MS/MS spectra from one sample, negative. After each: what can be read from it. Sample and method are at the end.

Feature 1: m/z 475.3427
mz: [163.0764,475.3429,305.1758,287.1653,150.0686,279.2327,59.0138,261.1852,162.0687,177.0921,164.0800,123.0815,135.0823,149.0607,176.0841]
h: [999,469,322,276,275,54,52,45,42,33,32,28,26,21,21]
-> Ion C29H47O5-, likely [M-H]- of C29H48O5; structure open. Estimated probability 0.94. CE 27.5.
Annotated peaks: 59.0138 C2H3O2- | 150.0686 C9H10O2-• | 163.0764 C10H11O2- | 279.2327 C18H31O2- | 287.1653 C18H23O3- | 305.1758 C18H25O4- | 475.3429 precursor
Ranked candidates for C29H48O5 [M-H]-: Cc1c(C)c2c(c(C)c1O)CCC(C)(CCCC(C(=O)O)C(O)CCC(C)CCCC(C)C)O2 (in silico): 0.11 | CC1=C(C)C(=O)C(CCC(C)(O)CCCC(C)CCCC(C)CCCC(C)C(=O)O)=C(C)C1=O: 0.05 | other: 0.84

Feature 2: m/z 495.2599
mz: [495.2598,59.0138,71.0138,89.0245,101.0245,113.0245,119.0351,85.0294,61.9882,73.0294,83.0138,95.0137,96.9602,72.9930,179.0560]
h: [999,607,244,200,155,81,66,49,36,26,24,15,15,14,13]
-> Ion C26H39O9-, likely [M-H]- of C26H40O9; structure open. Estimated probability 0.96. CE 27.5.
Annotated peaks: 59.0138 C2H3O2- | 71.0138 C3H3O2- | 73.0294 C3H5O2- | 85.0294 C4H5O2- | 89.0245 C3H5O3- | 101.0245 C4H5O3- | 113.0245 C5H5O3- | 119.0351 C4H7O4- | 495.2598 precursor

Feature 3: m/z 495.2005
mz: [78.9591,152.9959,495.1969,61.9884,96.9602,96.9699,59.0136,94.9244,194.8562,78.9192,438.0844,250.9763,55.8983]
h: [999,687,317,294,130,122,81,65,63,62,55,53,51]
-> Unknown. CE 27.5.

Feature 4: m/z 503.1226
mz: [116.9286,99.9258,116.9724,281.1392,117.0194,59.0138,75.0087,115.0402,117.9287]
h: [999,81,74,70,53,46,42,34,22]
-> Not annotated. CE 27.5.

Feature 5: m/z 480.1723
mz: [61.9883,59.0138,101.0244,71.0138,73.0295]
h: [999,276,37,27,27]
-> Level 4: C19H30NO13-. CE 27.5.
Annotated peaks: 59.0138 C2H3O2-

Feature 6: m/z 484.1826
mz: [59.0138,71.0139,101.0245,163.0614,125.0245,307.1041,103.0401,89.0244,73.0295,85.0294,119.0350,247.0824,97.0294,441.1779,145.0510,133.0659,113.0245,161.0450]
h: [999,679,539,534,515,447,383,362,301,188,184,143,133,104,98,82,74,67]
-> Best ion formula, uncertain: C22H30NO11-. Estimated probability 0.85. CE 27.5.
Annotated peaks: 59.0138 C2H3O2- | 71.0139 C3H3O2- | 73.0295 C3H5O2- | 85.0294 C4H5O2- | 89.0244 C3H5O3- | 97.0294 C5H5O2- | 101.0245 C4H5O3- | 103.0401 C4H7O3- | 113.0245 C5H5O3- | 119.0350 C4H7O4- | 125.0245 C6H5O3- | 133.0659 C9H9O- | 145.0510 C6H9O4- | 161.0450 C6H9O5- | 163.0614 C6H11O5- | 247.0824 C10H15O7- | 307.1041 C12H19O9- | 441.1779 C21H29O10- (HNCO lost)

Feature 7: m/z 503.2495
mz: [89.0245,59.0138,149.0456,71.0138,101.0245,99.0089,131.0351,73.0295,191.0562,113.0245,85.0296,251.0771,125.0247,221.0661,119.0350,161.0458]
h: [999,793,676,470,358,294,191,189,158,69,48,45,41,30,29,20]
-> Composition C24H39O11-; not identified further. Estimated probability 1.00. CE 27.5.
Annotated peaks: 59.0138 C2H3O2- | 71.0138 C3H3O2- | 73.0295 C3H5O2- | 85.0296 C4H5O2- | 89.0245 C3H5O3- | 99.0089 C4H3O3- | 101.0245 C4H5O3- | 113.0245 C5H5O3- | 125.0247 C6H5O3- | 131.0351 C5H7O4- | 149.0456 C5H9O5- | 191.0562 C7H11O6- | 251.0771 C9H15O8-

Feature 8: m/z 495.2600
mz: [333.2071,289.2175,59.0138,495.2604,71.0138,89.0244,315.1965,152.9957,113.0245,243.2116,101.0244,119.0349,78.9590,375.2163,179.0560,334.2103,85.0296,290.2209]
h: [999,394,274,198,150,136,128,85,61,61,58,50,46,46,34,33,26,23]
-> Ion C26H39O9-, likely [M-H]- of C26H40O9; structure open. Estimated probability 0.99. CE 27.5.
Annotated peaks: 59.0138 C2H3O2- | 71.0138 C3H3O2- | 89.0244 C3H5O3- | 101.0244 C4H5O3- | 113.0245 C5H5O3- | 119.0349 C4H7O4- | 243.2116 C18H27- | 289.2175 C19H29O2- | 315.1965 C20H27O3- | 333.2071 C20H29O4- | 495.2604 precursor

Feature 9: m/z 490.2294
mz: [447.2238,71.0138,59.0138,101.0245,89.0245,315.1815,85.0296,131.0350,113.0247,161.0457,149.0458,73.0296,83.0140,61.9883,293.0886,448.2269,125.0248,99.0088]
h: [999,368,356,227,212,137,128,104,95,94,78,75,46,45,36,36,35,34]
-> Best ion formula, uncertain: C22H36NO11-. Estimated probability 0.53. CE 27.5.
Annotated peaks: 59.0138 C2H3O2- | 71.0138 C3H3O2- | 73.0296 C3H5O2- | 83.0140 C4H3O2- | 85.0296 C4H5O2- | 89.0245 C3H5O3- | 101.0245 C4H5O3- | 113.0247 C5H5O3- | 131.0350 C5H7O4- | 149.0458 C5H9O5- | 161.0457 C6H9O5- | 315.1815 C16H27O6- | 447.2238 C21H35O10- (HNCO lost)

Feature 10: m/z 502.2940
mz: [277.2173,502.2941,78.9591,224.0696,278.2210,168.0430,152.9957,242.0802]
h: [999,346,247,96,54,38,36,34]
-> Ion C25H45NO7P-, likely [M-H]- of C25H46NO7P; structure open. Estimated probability 0.99. CE 27.5.
Annotated peaks: 78.9591 O3P- | 224.0696 C7H15NO5P- | 277.2173 C18H29O2- | 502.2941 precursor
Ranked candidates for C25H46NO7P [M-H]-: CCC=CCC=CCC=CCCCCCCCC(=O)OCC(O)COP(=O)(O)OCCN(C)C: 0.43 | other: 0.57

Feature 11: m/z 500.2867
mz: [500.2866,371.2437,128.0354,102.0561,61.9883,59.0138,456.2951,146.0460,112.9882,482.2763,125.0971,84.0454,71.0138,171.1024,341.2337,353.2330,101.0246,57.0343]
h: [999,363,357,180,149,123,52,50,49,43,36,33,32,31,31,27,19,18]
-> Composition C25H42NO9-; not identified further. Estimated probability 0.93. CE 27.5.
Annotated peaks: 57.0343 C3H5O- | 59.0138 C2H3O2- | 71.0138 C3H3O2- | 84.0454 C4H6NO- | 101.0246 C4H5O3- | 102.0561 C4H8NO2- | 112.9882 C4HO4- | 125.0971 C8H13O- | 128.0354 C5H6NO3- | 146.0460 C5H8NO4- | 171.1024 C9H15O3- | 341.2337 C19H33O5- | 353.2330 C20H33O5- | 371.2437 C20H35O6- | 482.2763 C25H40NO8- (H2O lost) | 500.2866 precursor

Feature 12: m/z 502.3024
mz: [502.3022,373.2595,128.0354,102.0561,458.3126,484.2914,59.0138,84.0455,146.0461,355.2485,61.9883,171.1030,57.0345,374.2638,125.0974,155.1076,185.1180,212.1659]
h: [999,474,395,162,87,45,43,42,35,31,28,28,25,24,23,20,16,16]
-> Composition C25H44NO9-; not identified further. Estimated probability 0.98. CE 27.5.
Annotated peaks: 57.0345 C3H5O- | 59.0138 C2H3O2- | 84.0455 C4H6NO- | 102.0561 C4H8NO2- | 125.0974 C8H13O- | 128.0354 C5H6NO3- | 146.0461 C5H8NO4- | 155.1076 C9H15O2- | 171.1030 C9H15O3- | 355.2485 C20H35O5- | 373.2595 C20H37O6- | 458.3126 C24H44NO7- (CO2 lost) | 484.2914 C25H42NO8- (H2O lost) | 502.3022 precursor

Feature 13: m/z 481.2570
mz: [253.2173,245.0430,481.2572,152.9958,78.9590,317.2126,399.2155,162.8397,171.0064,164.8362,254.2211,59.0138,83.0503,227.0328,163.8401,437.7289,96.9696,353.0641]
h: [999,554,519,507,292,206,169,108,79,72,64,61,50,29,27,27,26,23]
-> Fragments are those of a lysophosphatidylglycerol. Mass fits LPG 16:1, C22H43O9P, as [M-H]-. CE 27.5.
Annotated peaks: 59.0138 C2H3O2- | 78.9590 O3P- | 83.0503 C5H7O- | 152.9958 C3H6O5P- | 171.0064 C3H8O6P- | 245.0430 C6H14O8P- | 253.2173 C16H29O2- | 317.2126 C20H29O3- | 399.2155 C17H36O8P- (C5H6O lost) | 481.2572 precursor

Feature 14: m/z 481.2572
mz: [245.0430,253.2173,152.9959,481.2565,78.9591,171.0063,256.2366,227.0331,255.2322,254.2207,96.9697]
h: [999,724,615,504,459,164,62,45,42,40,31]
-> LPG 16:1, C22H43O9P, [M-H]-; lysophosphatidylglycerol by its class-specific fragments. CE 27.5.
Annotated peaks: 78.9591 O3P- | 152.9959 C3H6O5P- | 171.0063 C3H8O6P- | 227.0331 C6H12O7P- | 245.0430 C6H14O8P- | 253.2173 C16H29O2- | 481.2565 precursor

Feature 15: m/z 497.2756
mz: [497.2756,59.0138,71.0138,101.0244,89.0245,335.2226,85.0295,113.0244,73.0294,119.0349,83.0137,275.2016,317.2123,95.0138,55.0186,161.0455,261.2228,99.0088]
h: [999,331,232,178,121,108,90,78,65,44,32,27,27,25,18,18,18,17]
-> Ion C26H41O9-, likely [M-H]- of C26H42O9; structure open. Estimated probability 0.98. CE 27.5.
Annotated peaks: 55.0186 C3H3O- | 59.0138 C2H3O2- | 71.0138 C3H3O2- | 73.0294 C3H5O2- | 83.0137 C4H3O2- | 85.0295 C4H5O2- | 89.0245 C3H5O3- | 95.0138 C5H3O2- | 99.0088 C4H3O3- | 101.0244 C4H5O3- | 113.0244 C5H5O3- | 119.0349 C4H7O4- | 161.0455 C6H9O5- | 261.2228 C18H29O- | 275.2016 C18H27O2- | 317.2123 C20H29O3- | 335.2226 C20H31O4- | 497.2756 precursor

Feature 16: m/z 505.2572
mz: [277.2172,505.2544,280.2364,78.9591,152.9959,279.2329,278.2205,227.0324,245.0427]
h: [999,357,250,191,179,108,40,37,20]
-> lysophosphatidylglycerol; LPG 18:3; C24H43O9P; [M-H]-. CE 27.5.
Annotated peaks: 78.9591 O3P- | 152.9959 C3H6O5P- | 277.2172 C18H29O2- | 279.2329 C18H31O2- | 505.2544 precursor

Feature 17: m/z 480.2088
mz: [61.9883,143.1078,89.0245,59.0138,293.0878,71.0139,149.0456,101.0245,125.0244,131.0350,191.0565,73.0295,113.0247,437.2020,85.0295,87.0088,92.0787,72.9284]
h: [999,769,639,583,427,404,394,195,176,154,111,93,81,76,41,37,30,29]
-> Composition C20H34NO12-; not identified further. Estimated probability 0.94. CE 27.5.
Annotated peaks: 59.0138 C2H3O2- | 71.0139 C3H3O2- | 73.0295 C3H5O2- | 85.0295 C4H5O2- | 89.0245 C3H5O3- | 101.0245 C4H5O3- | 113.0247 C5H5O3- | 125.0244 C6H5O3- | 131.0350 C5H7O4- | 143.1078 C8H15O2- | 149.0456 C5H9O5- | 191.0565 C7H11O6- | 293.0878 C11H17O9-

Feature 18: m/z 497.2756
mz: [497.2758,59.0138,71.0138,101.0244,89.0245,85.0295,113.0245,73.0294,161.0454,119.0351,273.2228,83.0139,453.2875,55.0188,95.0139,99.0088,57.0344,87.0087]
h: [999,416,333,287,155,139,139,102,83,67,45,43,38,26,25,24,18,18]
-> Ion C26H41O9-, likely [M-H]- of C26H42O9; structure open. Estimated probability 0.98. CE 27.5.
Annotated peaks: 55.0188 C3H3O- | 57.0344 C3H5O- | 59.0138 C2H3O2- | 71.0138 C3H3O2- | 73.0294 C3H5O2- | 83.0139 C4H3O2- | 85.0295 C4H5O2- | 87.0087 C3H3O3- | 89.0245 C3H5O3- | 95.0139 C5H3O2- | 99.0088 C4H3O3- | 101.0244 C4H5O3- | 113.0245 C5H5O3- | 119.0351 C4H7O4- | 161.0454 C6H9O5- | 273.2228 C19H29O- | 453.2875 C25H41O7- (CO2 lost) | 497.2758 precursor

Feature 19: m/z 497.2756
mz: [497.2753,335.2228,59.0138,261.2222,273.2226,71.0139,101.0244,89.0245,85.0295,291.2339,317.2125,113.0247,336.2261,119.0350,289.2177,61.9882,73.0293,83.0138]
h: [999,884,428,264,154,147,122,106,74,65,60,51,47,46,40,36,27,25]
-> Ion C26H41O9-, likely [M-H]- of C26H42O9; structure open. Estimated probability 0.95. CE 27.5.
Annotated peaks: 59.0138 C2H3O2- | 71.0139 C3H3O2- | 85.0295 C4H5O2- | 89.0245 C3H5O3- | 101.0244 C4H5O3- | 113.0247 C5H5O3- | 119.0350 C4H7O4- | 261.2222 C18H29O- | 273.2226 C19H29O- | 289.2177 C19H29O2- | 291.2339 C19H31O2- | 317.2125 C20H29O3- | 335.2228 C20H31O4- | 497.2753 precursor

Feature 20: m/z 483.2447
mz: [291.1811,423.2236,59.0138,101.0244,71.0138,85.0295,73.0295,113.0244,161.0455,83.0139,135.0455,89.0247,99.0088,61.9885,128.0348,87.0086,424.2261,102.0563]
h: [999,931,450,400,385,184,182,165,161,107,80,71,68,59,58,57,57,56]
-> Composition C21H39O12-; not identified further. Estimated probability 0.99. CE 27.5.
Annotated peaks: 59.0138 C2H3O2- | 71.0138 C3H3O2- | 73.0295 C3H5O2- | 83.0139 C4H3O2- | 85.0295 C4H5O2- | 87.0086 C3H3O3- | 89.0247 C3H5O3- | 99.0088 C4H3O3- | 101.0244 C4H5O3- | 113.0244 C5H5O3- | 135.0455 C8H7O2- | 161.0455 C6H9O5- | 291.1811 C14H27O6- | 423.2236 C19H35O10- (C2H4O2 lost)

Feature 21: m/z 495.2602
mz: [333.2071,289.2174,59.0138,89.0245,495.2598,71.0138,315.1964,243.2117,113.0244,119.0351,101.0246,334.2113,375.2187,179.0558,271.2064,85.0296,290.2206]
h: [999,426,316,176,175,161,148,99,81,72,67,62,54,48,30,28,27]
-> Ion C26H39O9-, likely [M-H]- of C26H40O9; structure open. Estimated probability 0.99. CE 27.5.
Annotated peaks: 59.0138 C2H3O2- | 71.0138 C3H3O2- | 89.0245 C3H5O3- | 101.0246 C4H5O3- | 113.0244 C5H5O3- | 119.0351 C4H7O4- | 179.0558 C6H11O6- | 243.2117 C18H27- | 289.2174 C19H29O2- | 315.1964 C20H27O3- | 333.2071 C20H29O4- | 375.2187 C22H31O5- | 495.2598 precursor

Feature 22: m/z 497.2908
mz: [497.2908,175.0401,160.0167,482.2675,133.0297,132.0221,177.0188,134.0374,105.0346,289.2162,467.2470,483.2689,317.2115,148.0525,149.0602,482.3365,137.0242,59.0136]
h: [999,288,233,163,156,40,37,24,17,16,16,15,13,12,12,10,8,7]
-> Ion C30H41O6-, likely [M-H]- of C30H42O6; structure open. Class: Prenol lipids. Estimated probability 0.99. CE 27.5.
Annotated peaks: 105.0346 C7H5O- | 133.0297 C8H5O2- | 149.0602 C9H9O2- | 175.0401 C10H7O3- | 177.0188 C9H5O4- | 482.2675 C29H38O6-• | 497.2908 precursor

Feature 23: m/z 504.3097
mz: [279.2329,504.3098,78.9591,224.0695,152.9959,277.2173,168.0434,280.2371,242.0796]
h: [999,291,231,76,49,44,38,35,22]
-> Ion C25H47NO7P-, likely [M-H]- of C25H48NO7P; structure open. Estimated probability 0.99. CE 27.5.
Annotated peaks: 78.9591 O3P- | 152.9959 C3H6O5P- | 224.0695 C7H15NO5P- | 277.2173 C18H29O2- | 279.2329 C18H31O2- | 504.3098 precursor
Ranked candidates for C25H48NO7P [M-H]-: CCCCCC=CCC=CCCCCCCCC(=O)OCC(O)COP(=O)(O)OCCN(C)C (in silico): 0.13 | CCCCCC=CCC=CCCCCCCCC(=O)OC(CO)COP(=O)(O)OCCN(C)C: 0.13 | other: 0.74

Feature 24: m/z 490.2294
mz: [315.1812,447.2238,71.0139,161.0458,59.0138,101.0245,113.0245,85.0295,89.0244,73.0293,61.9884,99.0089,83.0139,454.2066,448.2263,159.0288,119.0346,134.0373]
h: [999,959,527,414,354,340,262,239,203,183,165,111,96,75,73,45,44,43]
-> Best ion formula, uncertain: C22H36NO11-. Estimated probability 0.53. CE 27.5.
Annotated peaks: 59.0138 C2H3O2- | 71.0139 C3H3O2- | 73.0293 C3H5O2- | 83.0139 C4H3O2- | 85.0295 C4H5O2- | 89.0244 C3H5O3- | 99.0089 C4H3O3- | 101.0245 C4H5O3- | 113.0245 C5H5O3- | 119.0346 C4H7O4- | 161.0458 C6H9O5- | 315.1812 C16H27O6- | 447.2238 C21H35O10- (HNCO lost)

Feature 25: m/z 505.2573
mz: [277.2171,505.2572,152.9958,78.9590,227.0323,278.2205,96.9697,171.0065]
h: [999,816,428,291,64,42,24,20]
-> Level 3: LPG 18:3 | C24H43O9P | [M-H]-. Double-bond position and branching are not determined. CE 27.5.
Annotated peaks: 78.9590 O3P- | 152.9958 C3H6O5P- | 227.0323 C6H12O7P- | 277.2171 C18H29O2- | 505.2572 precursor

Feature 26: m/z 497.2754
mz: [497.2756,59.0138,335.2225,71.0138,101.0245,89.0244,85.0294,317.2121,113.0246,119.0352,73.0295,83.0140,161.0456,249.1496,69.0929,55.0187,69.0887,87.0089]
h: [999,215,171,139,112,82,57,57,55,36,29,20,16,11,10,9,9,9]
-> Ion C26H41O9-, likely [M-H]- of C26H42O9; structure open. Class: Prenol lipids. Estimated probability 0.97. CE 27.5.
Annotated peaks: 55.0187 C3H3O- | 59.0138 C2H3O2- | 71.0138 C3H3O2- | 73.0295 C3H5O2- | 83.0140 C4H3O2- | 85.0294 C4H5O2- | 87.0089 C3H3O3- | 89.0244 C3H5O3- | 101.0245 C4H5O3- | 113.0246 C5H5O3- | 119.0352 C4H7O4- | 161.0456 C6H9O5- | 249.1496 C15H21O3- | 317.2121 C20H29O3- | 335.2225 C20H31O4- | 497.2756 precursor

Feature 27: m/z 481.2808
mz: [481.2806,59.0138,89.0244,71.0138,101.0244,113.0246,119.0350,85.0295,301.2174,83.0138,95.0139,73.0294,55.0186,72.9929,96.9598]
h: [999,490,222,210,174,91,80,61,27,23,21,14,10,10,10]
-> Ion C26H41O8-, likely [M-H]- of C26H42O8; structure open. Estimated probability 0.98. CE 27.5.
Annotated peaks: 59.0138 C2H3O2- | 71.0138 C3H3O2- | 83.0138 C4H3O2- | 85.0295 C4H5O2- | 89.0244 C3H5O3- | 95.0139 C5H3O2- | 101.0244 C4H5O3- | 113.0246 C5H5O3- | 119.0350 C4H7O4- | 301.2174 C20H29O2- | 481.2806 precursor

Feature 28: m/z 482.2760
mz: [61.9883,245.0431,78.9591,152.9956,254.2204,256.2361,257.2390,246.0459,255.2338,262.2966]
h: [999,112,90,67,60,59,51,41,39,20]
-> Unassigned. CE 27.5.

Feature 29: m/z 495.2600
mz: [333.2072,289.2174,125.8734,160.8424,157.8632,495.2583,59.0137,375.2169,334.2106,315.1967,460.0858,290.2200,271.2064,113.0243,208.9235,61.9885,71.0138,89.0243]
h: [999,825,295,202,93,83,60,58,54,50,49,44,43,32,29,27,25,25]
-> Ion C26H39O9-, likely [M-H]- of C26H40O9; structure open. Estimated probability 0.95. CE 27.5.
Annotated peaks: 59.0137 C2H3O2- | 271.2064 C19H27O- | 289.2174 C19H29O2- | 315.1967 C20H27O3- | 333.2072 C20H29O4- | 495.2583 precursor

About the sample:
Study organism: Sagittaria trifolia
Acquired on: Q Exactive
Project: Reference metabolome of Sagittaria trifolia, several tissues, redundant spectra removed
